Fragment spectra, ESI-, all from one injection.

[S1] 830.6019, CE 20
{279.2318, 1000} <C18H31O2->; {280.2375, 208}; {281.2503, 539} <C18H33O2->; {283.2591, 589}; {285.2712, 147}; {770.5699, 730} <C43H81NO8P- (loss of C2H4O2)>; {771.5469, 155} <C43H80O9P- (loss of C2H5NO)>; {771.5932, 184}; {804.6141, 96}; {830.6083, 127}
Annotation: C45H85NO10P-; most likely C44H84NO8P as [M+HCOO]-. No structure assigned. Class: Glycerophospholipids. RT 279 s.

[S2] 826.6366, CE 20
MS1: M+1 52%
{277.8471, 21}; {279.2335, 1000} <C18H31O2->; {280.2189, 46}; {280.2369, 150}; {367.3606, 263} <C24H47O2->; {368.3662, 53}; {369.3558, 32}; {458.2899, 21}; {564.3920, 23}; {826.6340, 448} <precursor>
Annotation: C47H89NO8P-; most likely C47H90NO8P as [M-H]-. No structure assigned. Class: Glycerophospholipids. RT 360 s.

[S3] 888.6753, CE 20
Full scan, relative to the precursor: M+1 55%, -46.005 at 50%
{207.1097, 174}; {279.2062, 130}; {337.3399, 107}; {438.3947, 442} <C27H52NO3->; {439.3987, 143}; {842.6677, 1000} <C48H92NO10- (loss of CH2O2)>; {843.6827, 295}; {844.6202, 147} <C46H86NO12- (loss of C3H8)>; {844.7048, 192}
Annotation: The ion is C49H94NO12-. Class: Sphingolipids. RT 314 s.

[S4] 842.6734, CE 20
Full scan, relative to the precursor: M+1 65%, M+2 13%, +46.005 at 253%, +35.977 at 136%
{101.0243, 150} <C4H5O3->; {119.0336, 109} <C4H7O4->; {179.0600, 56}; {383.3684, 49} <C28H47->; {438.3964, 702} <C27H52NO3->; {439.3974, 185}; {475.3119, 56}; {477.3323, 59}; {828.2793, 65}; {842.6757, 1000} <precursor>
Annotation: Lipid HexCer 42:1;O4 (C48H93NO10, [M-H]-); chains and positions are not fixed. RT 316 s.

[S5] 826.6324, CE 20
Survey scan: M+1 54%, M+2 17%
{196.0434, 26}; {279.2358, 1000} <C18H31O2->; {279.3340, 42}; {280.2465, 235}; {367.3605, 292} <C24H47O2->; {368.3637, 87}; {555.6307, 22}; {564.3993, 64} <C29H59NO7P->; {826.6391, 544} <precursor>
Annotation: C47H89NO8P-; most likely C47H90NO8P as [M-H]-. No structure assigned. RT 362 s.

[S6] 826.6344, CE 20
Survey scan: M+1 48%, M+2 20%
{140.0145, 56}; {279.2342, 1000} <C18H31O2->; {280.2203, 28}; {280.2443, 151}; {367.3573, 325} <C24H47O2->; {368.3544, 57} <C23H46NO2->; {476.2830, 45} <C23H43NO7P->; {546.4014, 23}; {564.3971, 45}; {826.6268, 260} <precursor>
Annotation: C47H89NO8P-; most likely C47H90NO8P as [M-H]-. No structure assigned. RT 361 s.

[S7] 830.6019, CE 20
{279.2278, 1000}; {280.2381, 83}; {281.2498, 276} <C18H33O2->; {283.2624, 381} <C18H35O2->; {284.2736, 48}; {508.3512, 53}; {770.5625, 625} <C43H81NO8P- (loss of C2H4O2)>; {770.6081, 361}; {771.5778, 381}; {772.5928, 164}
Annotation: C45H85NO10P-; most likely C44H84NO8P as [M+HCOO]-. No structure assigned. RT 279 s.

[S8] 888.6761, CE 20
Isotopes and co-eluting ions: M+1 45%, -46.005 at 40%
{179.0609, 91}; {263.2643, 30}; {383.3659, 57} <C28H47->; {438.3890, 133}; {662.5842, 41}; {842.6710, 952} <C48H92NO10- (loss of CH2O2)>; {842.8535, 51}; {843.6603, 1000} <C48H91O11- (loss of CH3NO)>; {844.6877, 104} <C48H94NO10- (loss of CO2)>; {851.2357, 165}
Annotation: The ion is C49H94NO12-. RT 315 s.

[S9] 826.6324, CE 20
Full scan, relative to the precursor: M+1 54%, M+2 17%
{140.0074, 34}; {279.2333, 1000} <C18H31O2->; {280.2358, 121}; {281.2215, 57}; {367.3618, 322} <C24H47O2->; {368.3373, 23}; {368.3718, 59}; {564.3983, 43} <C29H59NO7P->; {826.6367, 479} <precursor>
Annotation: C47H89NO8P-; most likely C47H90NO8P as [M-H]-. No structure assigned. Class: Glycerophospholipids. RT 362 s.

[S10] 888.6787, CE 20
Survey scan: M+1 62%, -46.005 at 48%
{179.0613, 46}; {438.3859, 38}; {480.7053, 36}; {522.5670, 327} <C35H72NO->; {842.6694, 1000} <C48H92NO10- (loss of CH2O2)>; {843.6690, 164}; {844.6711, 109}; {844.7338, 87}; {845.7557, 27}; {848.0779, 27}
Annotation: The ion is C49H94NO12-. RT 317 s.

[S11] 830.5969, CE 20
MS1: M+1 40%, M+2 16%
{277.2244, 70}; {279.2337, 971} <C18H31O2->; {280.2402, 115}; {281.2469, 214} <C18H33O2->; {283.2651, 216} <C18H35O2->; {506.3305, 86}; {770.5739, 1000} <C43H81NO8P- (loss of C2H4O2)>; {771.5406, 89}; {771.5997, 157}; {772.5635, 209}
Annotation: C45H85NO10P-; most likely C44H84NO8P as [M+HCOO]-. No structure assigned. RT 278 s.

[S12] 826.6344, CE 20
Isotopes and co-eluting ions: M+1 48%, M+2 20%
{196.0339, 23}; {279.2325, 1000} <C18H31O2->; {280.2370, 60}; {367.3611, 307} <C24H47O2->; {368.3572, 59}; {368.3920, 28}; {458.2521, 73}; {564.4146, 36}; {826.6418, 467} <precursor>
Annotation: C47H89NO8P-; most likely C47H90NO8P as [M-H]-. No structure assigned. RT 361 s.

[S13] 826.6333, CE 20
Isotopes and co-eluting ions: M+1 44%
{140.0138, 24}; {279.2317, 1000} <C18H31O2->; {280.2308, 177} <C17H30NO2->; {367.3575, 514} <C24H47O2->; {367.4299, 40}; {368.3641, 116}; {389.1176, 55}; {564.4210, 77}; {826.6232, 677}
Annotation: C47H89NO8P-; most likely C47H90NO8P as [M-H]-. No structure assigned. Class: Glycerophospholipids. RT 360 s.

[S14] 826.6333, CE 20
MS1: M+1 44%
{279.2333, 1000} <C18H31O2->; {280.2333, 178}; {361.0790, 51}; {367.3531, 278}; {368.3648, 78}; {564.4050, 34}; {564.5774, 29}; {826.6381, 360} <precursor>
Annotation: C47H89NO8P-; most likely C47H90NO8P as [M-H]-. No structure assigned. RT 359 s.

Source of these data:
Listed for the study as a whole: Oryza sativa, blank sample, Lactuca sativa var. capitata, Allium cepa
Mass spectrometer: Waters Xevo G2 Q-Tof
Sample: tissue: fruit storage parenchyma(fruit flesh); organism: Cucurbita maxima
Data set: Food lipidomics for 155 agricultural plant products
